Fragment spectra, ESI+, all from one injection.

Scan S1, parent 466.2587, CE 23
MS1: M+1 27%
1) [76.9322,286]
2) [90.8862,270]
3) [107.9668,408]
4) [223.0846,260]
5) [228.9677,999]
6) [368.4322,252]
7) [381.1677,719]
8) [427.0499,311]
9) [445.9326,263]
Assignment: No confident match or formula. RT = 1098 s

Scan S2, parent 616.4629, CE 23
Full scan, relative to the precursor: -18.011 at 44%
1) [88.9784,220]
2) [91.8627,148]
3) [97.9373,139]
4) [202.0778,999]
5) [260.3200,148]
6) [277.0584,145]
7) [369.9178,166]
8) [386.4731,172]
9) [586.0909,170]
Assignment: No confident match or formula. RT = 1543 s

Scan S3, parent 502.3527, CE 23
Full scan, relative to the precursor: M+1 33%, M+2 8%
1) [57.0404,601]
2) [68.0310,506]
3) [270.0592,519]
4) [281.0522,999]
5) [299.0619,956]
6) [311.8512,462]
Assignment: Unknown. RT = 1277 s

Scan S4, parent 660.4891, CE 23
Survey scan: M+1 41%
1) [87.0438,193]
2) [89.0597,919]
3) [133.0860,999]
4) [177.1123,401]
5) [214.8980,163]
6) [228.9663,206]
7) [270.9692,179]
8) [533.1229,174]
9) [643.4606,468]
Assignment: Ion C32H70NO12+, likely [M+NH4]+ of C32H66O12; structure open. RT = 1595 s.
Peaks: 87.0438: C4H7O2+; 89.0597: C4H9O2+; 133.0860: C6H13O3+; 177.1123: C8H17O4+; 643.4606: C32H67O12+
Possible structures for C32H66O12 [M+NH4]+ (probability): 0.44 CCCCCCCCCCOCCOCCOCCOCCOCCOCCOCCOCCOCCOCCOCCO; 0.56 other

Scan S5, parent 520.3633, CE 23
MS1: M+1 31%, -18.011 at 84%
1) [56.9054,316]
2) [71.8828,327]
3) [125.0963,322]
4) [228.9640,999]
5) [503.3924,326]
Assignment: No confident match or formula. RT = 1276 s

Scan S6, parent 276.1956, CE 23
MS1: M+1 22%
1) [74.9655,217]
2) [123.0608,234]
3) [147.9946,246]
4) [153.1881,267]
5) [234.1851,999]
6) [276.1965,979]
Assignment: Ion formula C17H26NO2+; adduct and structure open. RT = 1586 s.
Peaks: 234.1851: C15H24NO+; 276.1965: precursor
Possible structures for C17H25NO2 [M+H]+ (probability): 0.08 [3-[1-(1-methylpyrrolidin-3-yl)butyl]phenyl] acetate, CCCC(c1cccc(OC(C)=O)c1)C1CCN(C)C1; 0.05 N-(4-acetylphenyl)nonanamide, CCCCCCCCC(=O)Nc1ccc(C(C)=O)cc1; 0.87 other

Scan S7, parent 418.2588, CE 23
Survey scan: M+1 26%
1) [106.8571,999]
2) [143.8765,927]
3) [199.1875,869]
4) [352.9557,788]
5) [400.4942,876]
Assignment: Unassigned. RT = 1410 s

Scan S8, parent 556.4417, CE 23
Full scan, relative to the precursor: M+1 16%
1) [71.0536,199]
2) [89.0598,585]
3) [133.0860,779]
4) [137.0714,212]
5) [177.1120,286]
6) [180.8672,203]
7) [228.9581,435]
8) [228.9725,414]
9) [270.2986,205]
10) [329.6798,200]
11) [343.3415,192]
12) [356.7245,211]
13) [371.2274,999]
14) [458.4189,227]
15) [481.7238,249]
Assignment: Ion formula C28H62NO9+; adduct and structure open. RT = 1606 s.
Peaks: 89.0598: C4H9O2+; 133.0860: C6H13O3+; 177.1120: C8H17O4+; 371.2274: C16H35O9+; 458.4189: C27H56NO4+

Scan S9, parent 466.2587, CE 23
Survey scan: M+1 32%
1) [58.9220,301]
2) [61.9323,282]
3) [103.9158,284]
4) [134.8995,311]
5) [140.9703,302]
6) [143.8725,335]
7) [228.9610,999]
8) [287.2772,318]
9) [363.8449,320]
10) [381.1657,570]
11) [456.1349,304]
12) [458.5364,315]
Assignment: Not annotated. RT = 1110 s

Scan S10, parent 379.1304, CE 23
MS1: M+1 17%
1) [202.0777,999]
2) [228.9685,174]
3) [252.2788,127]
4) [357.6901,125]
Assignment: Ion formula C21H24KO4+; adduct and structure open. This ion alone may not settle the call. RT = 1341 s.
Peaks: 202.0777: C16H10+•

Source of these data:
Organism: Homo sapiens
Instrument: Thermo Orbitrap Exploris 240
Time: 72 hours post infection
Strain: HFF-hTERT fibroblasts
Material: cultured fibroblast cells
Treatment: HCMV infection (TB40/E-GFP)
Sample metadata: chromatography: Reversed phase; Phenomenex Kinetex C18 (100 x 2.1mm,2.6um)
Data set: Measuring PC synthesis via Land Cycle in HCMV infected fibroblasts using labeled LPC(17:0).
